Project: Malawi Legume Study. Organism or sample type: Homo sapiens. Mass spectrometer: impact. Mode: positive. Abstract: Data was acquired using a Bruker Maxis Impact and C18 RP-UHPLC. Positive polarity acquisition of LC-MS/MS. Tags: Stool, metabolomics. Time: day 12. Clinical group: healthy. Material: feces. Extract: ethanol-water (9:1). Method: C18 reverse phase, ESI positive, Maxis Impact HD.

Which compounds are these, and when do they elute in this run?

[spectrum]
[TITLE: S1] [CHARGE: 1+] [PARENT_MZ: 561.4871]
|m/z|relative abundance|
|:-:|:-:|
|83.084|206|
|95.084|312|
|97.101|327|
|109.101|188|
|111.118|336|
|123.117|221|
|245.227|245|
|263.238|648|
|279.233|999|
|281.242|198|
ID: Ion formula C34H66NaO4+; adduct and structure open. This ion alone may not settle the call. RT 9.68 min.
Peak assignments: 97.101 = C7H13+ | 109.101 = C8H13+ | 111.118 = C8H15+ | 123.117 = C9H15+ | 245.227 = C18H29+ | 263.238 = C18H31O+ | 279.233 = C18H31O2+

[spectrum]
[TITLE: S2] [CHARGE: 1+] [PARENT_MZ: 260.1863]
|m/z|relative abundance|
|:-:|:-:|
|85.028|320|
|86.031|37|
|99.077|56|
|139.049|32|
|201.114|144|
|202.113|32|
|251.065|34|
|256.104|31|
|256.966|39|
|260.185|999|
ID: Ion formula C13H26NO4+; adduct and structure open. Likely class: Fatty Acyls. RT 2.62 min.
Peak assignments: 85.028 = C4H5O2+ | 260.185 = precursor

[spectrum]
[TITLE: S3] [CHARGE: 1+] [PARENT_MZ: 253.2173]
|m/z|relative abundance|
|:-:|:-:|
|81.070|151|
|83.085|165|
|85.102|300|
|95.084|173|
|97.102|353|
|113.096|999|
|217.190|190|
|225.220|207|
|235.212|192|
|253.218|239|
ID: Ion formula C16H29O2+; adduct and structure open. RT 5.83 min.
Peak assignments: 81.070 = C6H9+ | 83.085 = C6H11+ | 97.102 = C7H13+ | 113.096 = C7H13O+ | 225.220 = C15H29O+ loss of CO | 253.218 = precursor

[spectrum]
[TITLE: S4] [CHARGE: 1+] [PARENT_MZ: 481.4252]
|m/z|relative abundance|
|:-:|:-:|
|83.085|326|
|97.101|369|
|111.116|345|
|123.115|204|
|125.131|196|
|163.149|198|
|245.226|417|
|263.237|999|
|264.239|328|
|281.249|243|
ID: Ion C30H57O4+, likely [M+H]+ of C30H56O4; structure open. Likely class: Fatty Acyls. RT 9.14 min.
Peak assignments: 83.085 = C6H11+ | 97.101 = C7H13+ | 163.149 = C12H19+ | 245.226 = C18H29+ | 263.237 = C18H31O+
Structure candidates for C30H56O4 [M+H]+, most likely first: dodecanoyl (Z,12R)-12-hydroxyoctadec-9-enoate, CCCCCCCCCCCC(=O)OC(=O)CCCCCCCC=CCC(O)CCCCCC, p=0.06 | CCCCCCCCCCOC(=O)CCCCCCCC=CCC(CCCCCC)OC(C)=O (in silico), p=0.04 | other, p=0.90

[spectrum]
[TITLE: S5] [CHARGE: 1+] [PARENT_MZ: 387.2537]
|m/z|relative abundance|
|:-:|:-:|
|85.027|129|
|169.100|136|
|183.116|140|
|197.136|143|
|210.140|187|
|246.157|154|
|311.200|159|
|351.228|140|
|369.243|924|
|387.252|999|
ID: Ion formula C24H35O4+; adduct and structure open. RT 4.67 min.
Peak assignments: 169.100 = C13H13+ | 183.116 = C14H15+ | 210.140 = C16H18+• | 311.200 = C21H27O2+ loss of C3H8O2 | 369.243 = C24H33O3+ loss of H2O | 387.252 = precursor
Structure candidates for C24H34O4 [M+H]+, most likely first: 12alpha-hydroxy-3-oxochola-4,6-dien-24-oate, CC(CCC(=O)O)C1CCC2C3C=CC4=CC(=O)CCC4(C)C3CC(O)C12C, p=0.20 | 3,12-Dioxo-5beta-chol-14-en-24-oic Acid, CC(CCC(=O)O)C1CC=C2C3CCC4CC(=O)CCC4(C)C3CC(=O)C21C, p=0.06 | 3alpha-Hydroxy-12-oxo-5beta-chola-7,9(11)-dien-24-oic Acid, CC(CCC(=O)O)C1CCC2C3=CCC4CC(O)CCC4(C)C3=CC(=O)C21C, p=0.06 | other, p=0.68
